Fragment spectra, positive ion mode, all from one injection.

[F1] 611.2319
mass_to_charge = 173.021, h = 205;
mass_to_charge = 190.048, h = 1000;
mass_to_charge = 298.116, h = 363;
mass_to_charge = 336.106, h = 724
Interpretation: Unknown. RT 1.4 min.

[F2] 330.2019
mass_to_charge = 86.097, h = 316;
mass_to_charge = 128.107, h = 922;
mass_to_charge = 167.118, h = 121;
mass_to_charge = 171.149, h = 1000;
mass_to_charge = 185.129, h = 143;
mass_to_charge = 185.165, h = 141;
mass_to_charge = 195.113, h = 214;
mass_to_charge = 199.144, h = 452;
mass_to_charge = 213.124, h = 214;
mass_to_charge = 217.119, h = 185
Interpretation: Likely formula C15H27N3O5 ([M+H]+, ion C15H28N3O5+). Estimated probability 0.98. RT 2.1 min.

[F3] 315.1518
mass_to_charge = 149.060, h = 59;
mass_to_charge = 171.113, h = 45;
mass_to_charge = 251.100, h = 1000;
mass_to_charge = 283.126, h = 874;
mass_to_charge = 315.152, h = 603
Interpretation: No annotation. RT 0.6 min.

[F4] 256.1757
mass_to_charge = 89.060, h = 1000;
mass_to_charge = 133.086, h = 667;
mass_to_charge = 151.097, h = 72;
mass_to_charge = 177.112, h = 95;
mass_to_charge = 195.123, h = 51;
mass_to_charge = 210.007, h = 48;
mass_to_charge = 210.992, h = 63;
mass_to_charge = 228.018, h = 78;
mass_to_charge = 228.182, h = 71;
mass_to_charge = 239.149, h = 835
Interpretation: Best structure, with high confidence: pentaethylene glycol, OCCOCCOCCOCCOCCO (C10H22O6, [M+NH4]+). Likely class: Organooxygen compounds. Estimated probability 0.90. RT 1.0 min.
Chance of each structure for C10H22O6 [M+NH4]+: 0.90 pentaethylene glycol, OCCOCCOCCOCCOCCO | 0.10 something else

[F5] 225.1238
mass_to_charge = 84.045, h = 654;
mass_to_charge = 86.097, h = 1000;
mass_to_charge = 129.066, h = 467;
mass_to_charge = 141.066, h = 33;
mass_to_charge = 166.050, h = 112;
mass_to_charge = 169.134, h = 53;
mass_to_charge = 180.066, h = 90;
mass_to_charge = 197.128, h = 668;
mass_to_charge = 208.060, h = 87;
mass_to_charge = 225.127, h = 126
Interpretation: Composition C11H17N2O3+; not identified further. Likely class: Carboxylic acids and derivatives. Estimated probability 1.00. RT 1.7 min.
Chance of each structure: 0.14 Pyroglutamylleucine, CC(C)CC(NC(=O)C1CCC(=O)N1)C(=O)O as [M+H-H2O]+ | 0.13 CC(C)CC1NC(=O)C(CCC(=O)O)NC1=O as [M+H-H2O]+ | 0.03 CC(C)CC1NC(=O)C2CC(=O)CN2C1=O as [M+H]+ (in silico) | 0.70 something else

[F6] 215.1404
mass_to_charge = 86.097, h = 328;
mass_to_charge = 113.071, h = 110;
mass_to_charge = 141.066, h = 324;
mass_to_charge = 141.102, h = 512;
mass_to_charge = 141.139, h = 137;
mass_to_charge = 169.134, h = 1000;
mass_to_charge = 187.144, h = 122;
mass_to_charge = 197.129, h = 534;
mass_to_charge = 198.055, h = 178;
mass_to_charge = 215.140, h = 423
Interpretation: Likely formula C10H18N2O3 ([M+H]+, ion C10H19N2O3+). Estimated probability 0.93. RT 1.2 min.
Chance of each structure for C10H18N2O3 [M+H]+: 0.19 CC(C)CC1NC(=O)C(C(C)O)NC1=O | 0.05 3-butan-2-yl-6-(1-hydroxyethyl)piperazine-2,5-dione, CCC(C)C1NC(=O)C(C(C)O)NC1=O (in silico) | 0.76 something else

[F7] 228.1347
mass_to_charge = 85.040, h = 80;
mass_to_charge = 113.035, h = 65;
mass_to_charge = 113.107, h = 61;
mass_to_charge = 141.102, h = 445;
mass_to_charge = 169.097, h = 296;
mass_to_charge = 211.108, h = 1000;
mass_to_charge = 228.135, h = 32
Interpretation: Likely formula C10H17N3O3 ([M+H]+, ion C10H18N3O3+). Likely class: Carboxylic acids and derivatives. Estimated probability 0.90. RT 0.8 min.
Chance of each structure for C10H17N3O3 [M+H]+: 0.39 Cordycedipeptide A, CCC(C)C1NC(=O)C(CC(N)=O)NC1=O | 0.20 CC(C)CC1NC(=O)C(CC(N)=O)NC1=O | 0.41 something else

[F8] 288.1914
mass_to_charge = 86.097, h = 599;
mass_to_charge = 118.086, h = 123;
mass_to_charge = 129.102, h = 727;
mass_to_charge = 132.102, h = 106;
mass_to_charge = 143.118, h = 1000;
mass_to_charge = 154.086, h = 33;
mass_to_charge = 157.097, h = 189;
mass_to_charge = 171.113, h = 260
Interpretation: Likely formula C13H25N3O4 ([M+H]+, ion C13H26N3O4+). Estimated probability 0.98. RT 1.8 min.
Chance of each structure for C13H25N3O4 [M+H]+: 0.23 Gly-Ile-Val, CCC(C)C(NC(=O)CN)C(=O)NC(C(=O)O)C(C)C | 0.07 Gly-Leu-Val, CC(C)CC(NC(=O)CN)C(=O)NC(C(=O)O)C(C)C | 0.70 something else

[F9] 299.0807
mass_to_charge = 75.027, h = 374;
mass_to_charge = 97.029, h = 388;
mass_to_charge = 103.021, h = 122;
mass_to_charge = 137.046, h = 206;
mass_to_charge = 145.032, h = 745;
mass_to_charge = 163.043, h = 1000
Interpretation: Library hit: 5'-Methylthioinosine; C11H14N4O4S; [M+H]+; CSCC1OC(n2cnc3c(=O)nc[nH]c32)C(O)C1O. Compound class: 5-deoxyribonucleosides. RT 1.5 min.

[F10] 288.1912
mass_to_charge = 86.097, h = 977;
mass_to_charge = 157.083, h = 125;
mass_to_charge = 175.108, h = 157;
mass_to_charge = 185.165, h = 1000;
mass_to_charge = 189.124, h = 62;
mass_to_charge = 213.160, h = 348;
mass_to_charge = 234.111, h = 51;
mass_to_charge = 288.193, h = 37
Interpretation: Likely formula C13H25N3O4 ([M+H]+, ion C13H26N3O4+). Likely class: Polypeptides. Estimated probability 0.98. RT 0.7 min.

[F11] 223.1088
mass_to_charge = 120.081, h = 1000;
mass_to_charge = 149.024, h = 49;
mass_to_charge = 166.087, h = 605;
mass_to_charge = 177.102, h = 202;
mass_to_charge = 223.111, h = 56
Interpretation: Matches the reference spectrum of Glycyl-L-phenylalanine. Formula C11H14N2O3, ion [M+H]+, structure NCC(=O)NC(Cc1ccccc1)C(=O)O. Belongs to Carboxylic acids and derivatives. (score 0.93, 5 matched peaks). RT 1.1 min.

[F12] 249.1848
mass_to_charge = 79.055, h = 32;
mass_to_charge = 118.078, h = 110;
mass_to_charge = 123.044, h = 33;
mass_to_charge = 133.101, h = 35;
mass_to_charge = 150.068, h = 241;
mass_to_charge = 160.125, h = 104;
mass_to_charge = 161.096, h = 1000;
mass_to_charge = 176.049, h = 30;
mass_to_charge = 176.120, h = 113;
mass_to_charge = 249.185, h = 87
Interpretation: Composition C16H25O2+; not identified further. Estimated probability 0.96. RT 0.4 min.

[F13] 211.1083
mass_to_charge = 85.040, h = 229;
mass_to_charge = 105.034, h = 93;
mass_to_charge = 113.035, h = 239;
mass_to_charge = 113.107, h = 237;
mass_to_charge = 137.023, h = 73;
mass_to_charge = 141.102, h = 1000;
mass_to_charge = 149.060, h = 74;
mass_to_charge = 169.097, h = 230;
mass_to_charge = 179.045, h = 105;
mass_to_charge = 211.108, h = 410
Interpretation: Composition C10H15N2O3+; not identified further. Likely class: Carboxylic acids and derivatives. Estimated probability 0.94. RT 1.4 min.
Chance of each structure for C10H16N2O4 [M+H-H2O]+: 0.29 CC(C)CC1NC(=O)C(CC(=O)O)NC1=O | 0.71 something else

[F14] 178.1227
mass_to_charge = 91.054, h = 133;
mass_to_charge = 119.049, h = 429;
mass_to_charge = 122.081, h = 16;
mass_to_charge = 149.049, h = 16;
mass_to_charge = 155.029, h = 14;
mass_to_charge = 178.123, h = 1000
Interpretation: Composition C11H16NO+; not identified further. Estimated probability 1.00. RT 0.7 min.
Chance of each structure for C11H16NO [M]+: 0.12 [(E)-2-(4-hydroxyphenyl)ethenyl]-trimethylazanium, C[N+](C)(C)C=Cc1ccc(O)cc1 | 0.10 trimethyl(phenacyl)azanium, C[N+](C)(C)CC(=O)c1ccccc1 | 0.06 trimethyl-(4-methylbenzoyl)azanium, Cc1ccc(C(=O)[N+](C)(C)C)cc1 | 0.05 (2-formylphenyl)methyl-trimethylazanium, C[N+](C)(C)Cc1ccccc1C=O | 0.67 something else

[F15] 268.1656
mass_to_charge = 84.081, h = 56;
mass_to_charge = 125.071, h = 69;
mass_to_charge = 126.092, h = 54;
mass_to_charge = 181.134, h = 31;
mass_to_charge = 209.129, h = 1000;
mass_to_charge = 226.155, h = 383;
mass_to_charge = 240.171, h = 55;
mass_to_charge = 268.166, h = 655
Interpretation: Likely formula C13H21N3O3 ([M+H]+, ion C13H22N3O3+). Likely class: Carboxylic acids and derivatives. Estimated probability 0.95. RT 1.4 min.
Chance of each structure for C13H21N3O3 [M+H]+: 0.21 CC(=O)NCCCCC1NC(=O)C2CCCN2C1=O (in silico) | 0.79 something else

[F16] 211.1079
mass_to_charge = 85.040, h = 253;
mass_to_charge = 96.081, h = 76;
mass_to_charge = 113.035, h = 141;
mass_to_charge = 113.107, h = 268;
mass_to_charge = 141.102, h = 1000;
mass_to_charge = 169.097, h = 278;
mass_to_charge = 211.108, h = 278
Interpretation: Composition C10H15N2O3+; not identified further. Likely class: Carboxylic acids and derivatives. Estimated probability 0.94. RT 0.7 min.

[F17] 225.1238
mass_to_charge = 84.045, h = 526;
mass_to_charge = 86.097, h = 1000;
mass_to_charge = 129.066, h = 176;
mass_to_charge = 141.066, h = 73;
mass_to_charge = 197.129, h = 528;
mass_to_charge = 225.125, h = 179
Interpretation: Composition C11H17N2O3+; not identified further. Likely class: Carboxylic acids and derivatives. Estimated probability 1.00. RT 1.2 min.

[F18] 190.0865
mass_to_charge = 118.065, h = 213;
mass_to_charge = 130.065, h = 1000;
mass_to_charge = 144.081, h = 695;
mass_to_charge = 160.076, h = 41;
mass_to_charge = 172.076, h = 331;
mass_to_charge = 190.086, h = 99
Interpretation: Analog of Indolelactic acid (O=C(O)C(O)Cc1c[nH]c2ccccc12); mass difference -15.9949, -O. So [M+H]+ of C11H11NO2. The scaffold is a hypothesis. RT 1.7 min.

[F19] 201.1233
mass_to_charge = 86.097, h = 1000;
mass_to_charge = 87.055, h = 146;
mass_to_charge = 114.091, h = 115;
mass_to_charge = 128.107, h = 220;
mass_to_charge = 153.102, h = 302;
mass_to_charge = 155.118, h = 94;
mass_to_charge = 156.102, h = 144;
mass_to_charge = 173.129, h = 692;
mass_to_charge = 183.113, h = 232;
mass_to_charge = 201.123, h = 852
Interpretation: Likely formula C9H16N2O3 ([M+H]+, ion C9H17N2O3+). Likely class: Carboxylic acids and derivatives. Estimated probability 0.96. RT 0.6 min.
Chance of each structure for C9H16N2O3 [M+H]+: 0.30 CC(C)CC1N=C(O)C(CO)N=C1O | 0.26 Cyclo-(Ile-Ser), CCC(C)C1NC(=O)C(CO)NC1=O | 0.44 something else

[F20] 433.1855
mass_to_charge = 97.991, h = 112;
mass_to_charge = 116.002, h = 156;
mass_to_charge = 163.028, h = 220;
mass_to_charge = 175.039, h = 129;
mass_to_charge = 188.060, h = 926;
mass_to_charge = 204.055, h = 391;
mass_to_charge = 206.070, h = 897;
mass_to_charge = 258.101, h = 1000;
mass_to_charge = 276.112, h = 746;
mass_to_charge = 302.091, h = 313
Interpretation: No confident match or formula. RT 0.7 min.

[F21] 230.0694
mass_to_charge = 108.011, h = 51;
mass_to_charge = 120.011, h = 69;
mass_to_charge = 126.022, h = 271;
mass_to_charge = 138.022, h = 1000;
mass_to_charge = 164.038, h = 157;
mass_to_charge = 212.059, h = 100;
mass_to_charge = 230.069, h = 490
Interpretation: TES, C6H15NO6S, [M+H]+, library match (level 2). SMILES O=S(=O)(O)CCNC(CO)(CO)CO. Class: Organic acids and derivatives > Organic sulfonic acids and derivatives. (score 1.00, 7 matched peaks). RT 0.5 min.

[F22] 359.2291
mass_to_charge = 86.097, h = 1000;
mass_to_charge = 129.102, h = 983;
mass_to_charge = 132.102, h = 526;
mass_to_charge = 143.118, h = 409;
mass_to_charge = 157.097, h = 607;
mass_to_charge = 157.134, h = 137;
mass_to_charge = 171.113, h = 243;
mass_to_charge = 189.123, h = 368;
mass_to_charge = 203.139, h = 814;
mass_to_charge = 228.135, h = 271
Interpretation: Likely formula C16H30N4O5 ([M+H]+, ion C16H31N4O5+). Likely class: Polypeptides. Estimated probability 0.96. RT 2.1 min.
Chance of each structure for C16H30N4O5 [M+H]+: 0.13 CCC(C)C(NC(=O)C(C)NC(=O)C(NC(=O)CN)C(C)C)C(=O)O (in silico) | 0.87 something else

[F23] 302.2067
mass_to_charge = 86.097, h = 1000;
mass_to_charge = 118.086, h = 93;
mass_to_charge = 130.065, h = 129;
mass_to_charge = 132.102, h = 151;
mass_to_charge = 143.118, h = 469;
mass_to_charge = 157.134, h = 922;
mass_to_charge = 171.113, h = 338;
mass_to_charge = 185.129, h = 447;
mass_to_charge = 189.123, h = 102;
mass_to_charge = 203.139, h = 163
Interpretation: Likely formula C14H27N3O4 ([M+H]+, ion C14H28N3O4+). Estimated probability 0.97. RT 1.9 min.
Chance of each structure for C14H27N3O4 [M+H]+: 0.09 Ala-Val-Leu, CC(C)CC(NC(=O)C(NC(=O)C(C)N)C(C)C)C(=O)O | 0.06 Ala-Val-Ile, CCC(C)C(NC(=O)C(NC(=O)C(C)N)C(C)C)C(=O)O | 0.85 something else

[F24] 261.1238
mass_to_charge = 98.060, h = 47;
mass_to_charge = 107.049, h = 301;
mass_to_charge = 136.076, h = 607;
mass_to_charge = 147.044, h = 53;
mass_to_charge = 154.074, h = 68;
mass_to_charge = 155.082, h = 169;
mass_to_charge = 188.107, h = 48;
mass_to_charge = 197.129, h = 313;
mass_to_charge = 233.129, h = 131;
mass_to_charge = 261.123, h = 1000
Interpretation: Formula C14H16N2O3, ion [M+H]+. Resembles cyclo(tyrosyl-prolyl) (O=C1C(Cc2ccc(O)cc2)N=C(O)C2CCCN12) but not peak for peak; possibly an isomer. Class: Organic acids and derivatives / Carboxylic acids and derivatives. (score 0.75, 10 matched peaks). RT 1.5 min.

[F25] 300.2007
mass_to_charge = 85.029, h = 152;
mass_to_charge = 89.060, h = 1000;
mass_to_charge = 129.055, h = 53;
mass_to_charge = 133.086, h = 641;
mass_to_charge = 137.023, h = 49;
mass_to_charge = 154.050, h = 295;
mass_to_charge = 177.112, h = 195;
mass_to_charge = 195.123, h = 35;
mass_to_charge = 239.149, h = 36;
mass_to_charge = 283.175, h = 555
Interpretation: Best structure, with high confidence: Hexaethylene glycol, OCCOCCOCCOCCOCCOCCO (C12H26O7, [M+NH4]+). Likely class: Organooxygen compounds. Estimated probability 0.92. RT 1.6 min.
Chance of each structure for C12H26O7 [M+NH4]+: 0.92 Hexaethylene glycol, OCCOCCOCCOCCOCCOCCO | 0.08 something else

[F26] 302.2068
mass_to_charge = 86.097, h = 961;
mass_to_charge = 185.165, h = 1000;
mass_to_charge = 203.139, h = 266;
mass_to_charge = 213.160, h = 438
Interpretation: Likely formula C14H27N3O4 ([M+H]+, ion C14H28N3O4+). Likely class: Polypeptides. Estimated probability 0.97. RT 0.9 min.

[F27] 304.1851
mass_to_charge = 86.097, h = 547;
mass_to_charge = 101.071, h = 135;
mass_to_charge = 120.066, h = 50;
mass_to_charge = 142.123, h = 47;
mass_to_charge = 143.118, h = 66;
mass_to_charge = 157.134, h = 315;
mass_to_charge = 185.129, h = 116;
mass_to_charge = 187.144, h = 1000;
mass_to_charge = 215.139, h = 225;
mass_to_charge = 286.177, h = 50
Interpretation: Likely formula C13H25N3O5 ([M+H]+, ion C13H26N3O5+). Likely class: Polypeptides. Estimated probability 0.99. RT 0.6 min.
Chance of each structure for C13H25N3O5 [M+H]+: 0.11 Leu-Ala-Thr, CC(C)CC(N)C(=O)NC(C)C(=O)NC(C(=O)O)C(C)O | 0.89 something else

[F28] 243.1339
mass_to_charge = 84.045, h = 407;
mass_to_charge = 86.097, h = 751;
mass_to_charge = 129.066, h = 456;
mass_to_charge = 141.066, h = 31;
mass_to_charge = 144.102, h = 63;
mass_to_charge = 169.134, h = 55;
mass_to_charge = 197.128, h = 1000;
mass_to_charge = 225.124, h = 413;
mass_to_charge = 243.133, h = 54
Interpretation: Likely formula C11H18N2O4 ([M+H]+, ion C11H19N2O4+). Likely class: Carboxylic acids and derivatives. Estimated probability 0.84. RT 1.7 min.
Chance of each structure for C11H18N2O4 [M+H]+: 0.07 3-(5-butan-2-yl-3,6-dioxopiperazin-2-yl)propanoic acid, CCC(C)C1NC(=O)C(CCC(=O)O)NC1=O | 0.06 PyroglutamylIsoleucine, CCC(C)C(NC(=O)C1CCC(=O)N1)C(=O)O | 0.05 Pyroglutamylleucine, CC(C)CC(NC(=O)C1CCC(=O)N1)C(=O)O | 0.82 something else

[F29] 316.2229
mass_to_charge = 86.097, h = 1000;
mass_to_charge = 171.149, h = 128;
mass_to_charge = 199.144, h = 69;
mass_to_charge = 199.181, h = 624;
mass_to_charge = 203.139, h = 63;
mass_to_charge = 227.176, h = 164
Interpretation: Likely formula C15H29N3O4 ([M+H]+, ion C15H30N3O4+). Likely class: Polypeptides. Estimated probability 0.99. RT 1.7 min.
Chance of each structure for C15H29N3O4 [M+H]+: 0.09 Ile-Ile-Ala, CCC(C)C(N)C(=O)NC(C(=O)NC(C)C(=O)O)C(C)CC | 0.06 Leu-Leu-Ala, CC(C)CC(N)C(=O)NC(CC(C)C)C(=O)NC(C)C(=O)O | 0.06 Ile-Leu-Ala, CCC(C)C(N)C(=O)NC(CC(C)C)C(=O)NC(C)C(=O)O | 0.05 Leu-Ile-Ala, CCC(C)C(NC(=O)C(N)CC(C)C)C(=O)NC(C)C(=O)O | 0.74 something else

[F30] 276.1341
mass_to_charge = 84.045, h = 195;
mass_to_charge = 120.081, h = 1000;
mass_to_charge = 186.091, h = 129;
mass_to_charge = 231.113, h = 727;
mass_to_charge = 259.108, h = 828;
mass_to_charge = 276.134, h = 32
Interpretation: Composition C14H18N3O3+; not identified further. Likely class: Carboxylic acids and derivatives. Estimated probability 1.00. RT 1.4 min.
Chance of each structure for C14H17N3O3 [M+H]+: 0.30 Cyclo(S-Phe-S-Gln), NC(=O)CCC1NC(=O)C(Cc2ccccc2)NC1=O | 0.70 something else

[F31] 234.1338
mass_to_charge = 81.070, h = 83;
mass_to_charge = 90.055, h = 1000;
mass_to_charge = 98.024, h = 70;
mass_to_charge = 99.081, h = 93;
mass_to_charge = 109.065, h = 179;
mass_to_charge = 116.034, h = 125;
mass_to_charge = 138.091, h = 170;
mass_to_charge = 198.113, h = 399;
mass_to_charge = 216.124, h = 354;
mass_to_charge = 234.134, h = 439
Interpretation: Likely formula C10H19NO5 ([M+H]+, ion C10H20NO5+). Estimated probability 0.99. RT 1.4 min.
Chance of each structure for C10H19NO5 [M+H]+: 0.20 CC(O)C(C)(C)C(O)C(=O)NCCC(=O)O | 0.10 CCC(C)(CO)C(O)C(=O)NCCC(=O)O (in silico) | 0.03 CC(C)(CCO)C(O)C(=O)NCCC(=O)O | 0.67 something else

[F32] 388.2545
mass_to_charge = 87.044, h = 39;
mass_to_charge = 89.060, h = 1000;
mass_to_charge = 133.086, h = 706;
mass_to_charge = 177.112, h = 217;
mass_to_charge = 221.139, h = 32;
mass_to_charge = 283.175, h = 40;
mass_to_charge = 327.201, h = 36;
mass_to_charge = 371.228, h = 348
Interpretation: Best structure, with high confidence: Octaethylene glycol, OCCOCCOCCOCCOCCOCCOCCOCCO (C16H34O9, [M+NH4]+). Likely class: Organooxygen compounds. Estimated probability 0.92. RT 2.0 min.
Chance of each structure for C16H34O9 [M+NH4]+: 0.92 Octaethylene glycol, OCCOCCOCCOCCOCCOCCOCCOCCO | 0.08 something else

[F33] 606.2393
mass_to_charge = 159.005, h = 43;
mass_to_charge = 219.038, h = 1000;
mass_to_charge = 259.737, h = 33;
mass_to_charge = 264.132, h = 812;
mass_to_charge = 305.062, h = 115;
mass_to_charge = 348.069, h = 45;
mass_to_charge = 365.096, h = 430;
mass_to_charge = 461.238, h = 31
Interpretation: No annotation. RT 1.3 min.

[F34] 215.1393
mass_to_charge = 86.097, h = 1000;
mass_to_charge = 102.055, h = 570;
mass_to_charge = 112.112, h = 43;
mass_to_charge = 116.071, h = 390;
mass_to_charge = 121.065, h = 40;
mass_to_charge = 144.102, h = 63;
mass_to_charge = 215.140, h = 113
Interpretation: Likely formula C10H18N2O3 ([M+H]+, ion C10H19N2O3+). Likely class: Carboxylic acids and derivatives. Estimated probability 0.90. RT 0.5 min.

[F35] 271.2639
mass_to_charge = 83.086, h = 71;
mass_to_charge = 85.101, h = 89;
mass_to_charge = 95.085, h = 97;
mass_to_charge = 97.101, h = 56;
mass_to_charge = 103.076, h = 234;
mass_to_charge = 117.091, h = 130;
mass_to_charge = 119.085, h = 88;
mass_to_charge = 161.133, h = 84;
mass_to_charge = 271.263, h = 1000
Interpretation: Likely formula C17H34O2 ([M+H]+, ion C17H35O2+). Likely class: Fatty Acyls. Estimated probability 0.93. RT 0.3 min.
Chance of each structure for C17H34O2 [M+H]+: 0.30 Methyl hexadecanoate, CCCCCCCCCCCCCCCC(=O)OC | 0.04 Ethyl pentadecanoate, CCCCCCCCCCCCCCC(=O)OCC | 0.66 something else

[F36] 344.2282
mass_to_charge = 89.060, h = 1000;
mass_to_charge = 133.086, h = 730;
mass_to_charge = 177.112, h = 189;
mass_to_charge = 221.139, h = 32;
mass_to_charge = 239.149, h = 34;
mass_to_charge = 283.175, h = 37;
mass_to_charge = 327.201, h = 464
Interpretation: Best structure, with high confidence: heptaethylene glycol, OCCOCCOCCOCCOCCOCCOCCO (C14H30O8, [M+NH4]+). Likely class: Organooxygen compounds. Estimated probability 0.96. RT 1.8 min.
Chance of each structure for C14H30O8 [M+NH4]+: 0.96 heptaethylene glycol, OCCOCCOCCOCCOCCOCCOCCO | 0.04 something else

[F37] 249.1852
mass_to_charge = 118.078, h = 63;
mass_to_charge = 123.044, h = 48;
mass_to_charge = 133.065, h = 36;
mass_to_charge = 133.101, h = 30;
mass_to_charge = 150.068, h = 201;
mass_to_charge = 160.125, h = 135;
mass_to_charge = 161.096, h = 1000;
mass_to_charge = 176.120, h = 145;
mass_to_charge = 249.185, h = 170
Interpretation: Composition C16H25O2+; not identified further. Estimated probability 0.96. RT 0.1 min.

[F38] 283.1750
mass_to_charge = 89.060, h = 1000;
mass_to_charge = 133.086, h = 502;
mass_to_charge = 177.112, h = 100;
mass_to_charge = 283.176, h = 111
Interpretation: [M+H]+ of Hexaethylene glycol (C12H26O7); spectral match. OCCOCCOCCOCCOCCOCCO. Class: Organic oxygen compounds / Organooxygen compounds. RT 1.6 min.

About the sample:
Sample origin: Amycolatopsis
Mass spectrometer: Q-Exactive
Preparation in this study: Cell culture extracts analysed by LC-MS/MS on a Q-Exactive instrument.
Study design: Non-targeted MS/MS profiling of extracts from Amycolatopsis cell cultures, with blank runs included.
Material: cell culture extract
Method: Q-Exactive LC-MS/MS
Dataset: Amycolatopsis Extracts
